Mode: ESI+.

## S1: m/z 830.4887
data = {81.0704: (16, "C6H9+"), 85.0288: (94, "C4H5O2+"), 95.0859: (30, "C7H11+"), 97.0287: (26, "C5H5O2+"), 107.0853: (17, "C8H11+"), 109.1016: (22, "C8H13+"), 121.1012: (16, "C9H13+"), 127.0389: (44, "C6H7O3+"), 133.1012: (11, "C10H13+"), 135.1163: (19, "C10H15+"), 145.0494: (96, "C6H9O4+"), 145.1006: (11, "C11H13+"), 147.1167: (13, "C11H15+"), 149.1327: (14, "C11H17+"), 159.1169: (17, "C12H15+"), 161.1317: 18, 163.0599: (29, "C6H11O5+"), 163.1477: (12, "C12H19+"), 173.1318: (18, "C13H17+"), 175.1484: (18, "C13H19+"), 177.1636: (11, "C13H21+"), 187.1479: (47, "C14H19+"), 189.1635: (31, "C14H21+"), 191.1795: (32, "C14H23+"), 199.1481: (12, "C15H19+"), 201.1636: (32, "C15H21+"), 203.1791: (33, "C15H23+"), 215.1791: (11, "C16H23+"), 217.1944: (17, "C16H25+"), 295.2417: (38, "C22H31+"), 297.2571: (79, "C22H33+"), 313.2524: (13, "C22H33O+"), 389.3208: (11, "C29H41+"), 391.3356: (12, "C29H43+"), 435.3253: (100, "C30H43O2+"), 453.3362: (71, "C30H45O3+")}
Likely formula C42H68O15 ([M+NH4]+, ion C42H72NO15+). RT = 320 s

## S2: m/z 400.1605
data = {55.0187: 4, 69.0343: (9, "C4H5O+"), 71.0498: 2, 73.0290: (5, "C3H5O2+"), 81.0341: (7, "C5H5O+"), 85.0289: (79, "C4H5O2+"), 87.0081: (11, "C3H3O3+"), 97.0287: (24, "C5H5O2+"), 99.0442: (12, "C5H7O2+"), 103.0394: 3, 105.0185: (45, "C3H5O4+"), 108.0446: 11, 109.0286: (29, "C6H5O2+"), 126.0550: 5, 127.0389: (100, "C6H7O3+"), 145.0494: (65, "C6H9O4+"), 147.0287: (9, "C5H7O5+"), 159.0285: (36, "C6H7O5+"), 177.0389: 3, 189.0391: (7, "C7H9O6+"), 201.0912: 3, 213.0390: (5, "C9H9O6+"), 230.0652: (5, "C9H12NO6+"), 231.0496: (28, "C9H11O7+"), 243.1005: 3, 248.0765: (8, "C9H14NO7+"), 249.0600: 2}
Likely formula C18H22O9 ([M+NH4]+, ion C18H26NO9+). Class: Organooxygen compounds. RT = 331 s.
Chance of each structure for C18H22O9 [M+NH4]+: C=CCc1ccc(OC2OC(COC(=O)CC(=O)O)C(O)C(O)C2O)cc1 (in silico): 0.18; other: 0.82

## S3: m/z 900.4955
data = {69.0341: (8, "C4H5O+"), 85.0288: (62, "C4H5O2+"), 87.0081: (12, "C3H3O3+"), 93.0704: (7, "C7H9+"), 95.0859: (9, "C7H11+"), 97.0286: (27, "C5H5O2+"), 99.0444: (7, "C5H7O2+"), 105.0184: (95, "C3H5O4+"), 107.0854: (9, "C8H11+"), 109.0286: (23, "C6H5O2+"), 109.1013: (15, "C8H13+"), 121.1013: (11, "C9H13+"), 127.0389: (100, "C6H7O3+"), 135.1166: (13, "C10H15+"), 145.0494: (55, "C6H9O4+"), 149.1320: (7, "C11H17+"), 159.0288: (16, "C6H7O5+"), 161.1324: (8, "C12H17+"), 175.1475: (7, "C13H19+"), 187.1480: (11, "C14H19+"), 189.1637: (10, "C14H21+"), 191.1791: (13, "C14H23+"), 201.1634: (9, "C15H21+"), 203.1797: (17, "C15H23+"), 213.0394: (17, "C9H9O6+"), 217.1955: (8, "C16H25+"), 231.0493: (54, "C9H11O7+"), 249.0603: (19, "C9H13O8+"), 295.2415: (8, "C22H31+"), 297.2575: (36, "C22H33+"), 299.2719: 12, 323.2727: (11, "C24H35+"), 341.2832: (8, "C24H37O+"), 419.3296: (10, "C30H43O+"), 437.3403: (13, "C30H45O2+"), 455.3492: 19}
Likely formula C45H70O17 ([M+NH4]+, ion C45H74NO17+). Class: Prenol lipids. RT = 334 s

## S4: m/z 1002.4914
data = {85.0289: (27, "C4H5O2+"), 95.0496: (16, "C6H7O+"), 95.0858: (12, "C7H11+"), 97.0290: (9, "C5H5O2+"), 105.0187: (31, "C3H5O4+"), 107.0855: (10, "C8H11+"), 109.0287: (31, "C6H5O2+"), 109.1015: (11, "C8H13+"), 127.0388: (83, "C6H7O3+"), 135.1167: (12, "C10H15+"), 145.0494: (22, "C6H9O4+"), 169.0493: (12, "C8H9O4+"), 173.1322: (12, "C13H17+"), 177.1636: (9, "C13H21+"), 187.1479: (19, "C14H19+"), 189.0392: (27, "C7H9O6+"), 189.1635: (19, "C14H21+"), 201.1630: (21, "C15H21+"), 203.1786: 14, 213.0392: (26, "C9H9O6+"), 215.1791: (10, "C16H23+"), 231.0498: (32, "C9H11O7+"), 249.0618: (10, "C9H13O8+"), 273.0602: (100, "C11H13O8+"), 297.2569: (72, "C22H33+"), 315.0695: 12, 323.2739: (11, "C24H35+"), 339.0704: (15, "C15H15O9+"), 341.2837: (20, "C24H37O+"), 357.0824: (14, "C15H17O10+"), 417.3148: (14, "C30H41O+"), 435.3275: (29, "C30H43O2+"), 443.0820: (14, "C18H19O13+"), 453.3385: (11, "C30H45O3+"), 461.0936: (18, "C18H21O14+"), 479.1028: (13, "C18H23O15+")}
Likely formula C48H72O21 ([M+NH4]+, ion C48H76NO21+). RT = 334 s

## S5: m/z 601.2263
data = {134.8668: 7, 191.1434: (6, "C13H19O+"), 221.9474: 5, 233.0787: (7, "C11H14NaO4+"), 303.1339: 8, 391.1358: (25, "C18H24NaO8+"), 395.1320: (41, "C17H24NaO9+"), 416.7815: 6, 439.1721: (13, "C23H28NaO7+"), 601.2253: (100, "C29H38NaO12+ precursor")}
Likely formula C29H38O12 ([M+Na]+, ion C29H38NaO12+). RT = 340 s

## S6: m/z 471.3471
data = {69.0705: (33, "C5H9+"), 81.0703: (6, "C6H9+"), 95.0857: (8, "C7H11+"), 97.0652: (19, "C6H9O+"), 105.0698: (5, "C8H9+"), 107.0857: (5, "C8H11+"), 109.1014: (13, "C8H13+"), 115.0755: (6, "C6H11O2+"), 121.1009: (7, "C9H13+"), 123.1170: (6, "C9H15+"), 133.1007: (5, "C10H13+"), 135.1173: (5, "C10H15+"), 139.0752: (21, "C8H11O2+"), 145.1007: (5, "C11H13+"), 147.1165: (10, "C11H15+"), 149.1321: (5, "C11H17+"), 157.0858: (70, "C8H13O3+"), 159.1164: (5, "C12H15+"), 161.1325: (9, "C12H17+"), 163.1476: (10, "C12H19+"), 173.1324: (7, "C13H17+"), 175.1484: (13, "C13H19+"), 187.1479: (12, "C14H19+"), 189.1633: (7, "C14H21+"), 201.1632: (7, "C15H21+"), 213.1630: (4, "C16H21+"), 227.1785: 4, 241.1949: (6, "C18H25+"), 295.2411: (7, "C22H31+"), 297.2575: (37, "C22H33+"), 313.2519: (11, "C22H33O+"), 315.2680: (8, "C22H35O+"), 338.2984: 6, 435.3253: (4, "C30H43O2+ (2 H2O lost)"), 453.3339: 9, 471.3460: (100, "C30H47O4+ precursor")}
Composition C30H47O4+; not identified further. RT = 344 s

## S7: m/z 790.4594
data = {85.0287: (14, "C4H5O2+"), 85.0654: (8, "C5H9O+"), 97.1186: 2, 97.9631: 2, 109.0283: 3, 127.0391: (7, "C6H7O3+"), 145.0492: (12, "C6H9O4+"), 147.1176: 3, 163.0601: (5, "C6H11O5+"), 253.1948: (36, "C19H25+"), 255.2109: (6, "C19H27+"), 271.2051: (100, "C19H27O+"), 273.2203: (12, "C19H29O+"), 281.2263: (5, "C21H29+"), 289.2155: (66, "C19H29O2+"), 299.2376: (6, "C21H31O+"), 377.2824: 5, 395.2939: (34, "C27H39O2+"), 413.3042: (57, "C27H41O3+"), 431.3147: (25, "C27H43O4+"), 433.2582: (12, "C25H37O6+"), 451.2680: (20, "C25H39O7+"), 547.5512: 3, 593.3698: (14, "C33H53O9+"), 613.3240: (4, "C31H49O12+"), 747.1790: 3}
Likely formula C39H64O15 ([M+NH4]+, ion C39H68NO15+). Class: Steroids and steroid derivatives. RT = 346 s

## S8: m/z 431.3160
data = {85.0653: (10, "C5H9O+"), 147.1169: 3, 159.1164: 3, 173.1323: 2, 253.1951: (22, "C19H25+"), 271.2053: (77, "C19H27O+"), 289.2159: (100, "C19H29O2+"), 395.2938: 4, 413.3041: 3, 431.3147: (6, "C27H43O4+ precursor")}
Composition C27H43O4+; not identified further. RT = 346 s

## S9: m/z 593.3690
data = {85.0287: 3, 85.0653: 2, 147.1170: 4, 157.1014: 2, 253.1945: (27, "C19H25+"), 271.2052: (100, "C19H27O+"), 289.2155: (21, "C19H29O2+"), 338.3102: 3, 451.2672: 10}
Likely formula C33H52O9 ([M+H]+, ion C33H53O9+). Class: Steroids and steroid derivatives. RT = 346 s

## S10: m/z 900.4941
data = {69.0344: (8, "C4H5O+"), 69.0705: (11, "C5H9+"), 81.0343: (7, "C5H5O+"), 85.0288: (57, "C4H5O2+"), 87.0079: (12, "C3H3O3+"), 95.0857: (14, "C7H11+"), 97.0287: (23, "C5H5O2+"), 97.0651: (34, "C6H9O+"), 99.0445: (7, "C5H7O2+"), 105.0185: (100, "C3H5O4+"), 107.0861: (8, "C8H11+"), 109.0286: (27, "C6H5O2+"), 109.1018: (8, "C8H13+"), 121.1017: (8, "C9H13+"), 127.0390: (97, "C6H7O3+"), 133.1018: (8, "C10H13+"), 135.1172: (8, "C10H15+"), 141.0910: (11, "C8H13O2+"), 145.0493: (54, "C6H9O4+"), 159.0282: (12, "C6H7O5+"), 161.1318: (9, "C12H17+"), 173.1323: (9, "C13H17+"), 187.1480: (15, "C14H19+"), 189.1636: (10, "C14H21+"), 201.1634: (10, "C15H21+"), 203.1794: (14, "C15H23+"), 213.0387: (16, "C9H9O6+"), 215.1798: (9, "C16H23+"), 231.0495: (48, "C9H11O7+"), 241.1953: (7, "C18H25+"), 249.0602: (19, "C9H13O8+"), 297.2572: (72, "C22H33+"), 341.2854: (8, "C24H37O+"), 419.3302: (17, "C30H43O+"), 437.3410: (19, "C30H45O2+"), 455.3506: (16, "C30H47O3+")}
Likely formula C45H70O17 ([M+NH4]+, ion C45H74NO17+). Class: Prenol lipids. RT = 380 s

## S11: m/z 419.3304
data = {69.0705: (4, "C5H9+"), 81.0704: (5, "C6H9+"), 83.0497: (7, "C5H7O+"), 93.0703: (4, "C7H9+"), 95.0858: (9, "C7H11+"), 105.0701: (3, "C8H9+"), 107.0857: (7, "C8H11+"), 109.1014: (6, "C8H13+"), 119.0857: (4, "C9H11+"), 121.1010: (5, "C9H13+"), 123.0807: (15, "C8H11O+"), 133.1013: (4, "C10H13+"), 135.1167: (4, "C10H15+"), 145.1011: (5, "C11H13+"), 147.1166: (4, "C11H15+"), 149.0958: (22, "C10H13O+"), 157.1008: (3, "C12H13+"), 159.1168: (3, "C12H15+"), 161.1326: (4, "C12H17+"), 167.0704: 4, 171.1161: 3, 173.1326: (3, "C13H17+"), 175.1480: (4, "C13H19+"), 185.1322: (3, "C14H17+"), 187.1478: (5, "C14H19+"), 189.1637: (4, "C14H21+"), 201.1636: (6, "C15H21+"), 203.1797: (3, "C15H23+"), 211.1483: (3, "C16H19+"), 215.1428: (6, "C15H19O+"), 227.1796: (3, "C17H23+"), 295.2417: (3, "C22H31+"), 297.2570: (5, "C22H33+"), 321.2554: 3, 401.3196: (5, "C30H41+ (H2O lost)"), 419.3303: (100, "C30H43O+ precursor")}
Composition C30H43O+; not identified further. RT = 380 s

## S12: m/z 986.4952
data = {81.0340: (10, "C5H5O+"), 81.0703: (15, "C6H9+"), 85.0289: (31, "C4H5O2+"), 95.0858: (20, "C7H11+"), 97.0288: (12, "C5H5O2+"), 97.0650: (34, "C6H9O+"), 105.0184: (34, "C3H5O4+"), 107.0858: (14, "C8H11+"), 109.0285: (30, "C6H5O2+"), 109.1010: (11, "C8H13+"), 121.1017: (11, "C9H13+"), 127.0389: (76, "C6H7O3+"), 145.0497: (16, "C6H9O4+"), 147.1174: (8, "C11H15+"), 159.1162: (9, "C12H15+"), 173.1322: (12, "C13H17+"), 187.1483: (25, "C14H19+"), 189.0393: (18, "C7H9O6+"), 189.1643: (9, "C14H21+"), 193.0497: (9, "C10H9O4+"), 201.1645: (10, "C15H21+"), 203.1792: (17, "C15H23+"), 213.0395: (19, "C9H9O6+"), 215.1784: 15, 231.0496: (28, "C9H11O7+"), 255.0485: 8, 273.0603: (73, "C11H13O8+"), 297.2576: (100, "C22H33+"), 339.0720: (16, "C15H15O9+"), 341.2841: (12, "C24H37O+"), 391.3357: (18, "C29H43+"), 419.3317: (24, "C30H43O+"), 437.3408: (16, "C30H45O2+"), 443.0781: (14, "C25H15O8+"), 461.0937: (19, "C18H21O14+"), 479.1010: 9}
Likely formula C48H72O20 ([M+NH4]+, ion C48H76NO20+). RT = 389 s

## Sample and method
Source: Alpinia officinarum
Mass spectrometer: Orbitrap Fusion
Material: leaf
Setting: botanical garden, adult live plants
Study: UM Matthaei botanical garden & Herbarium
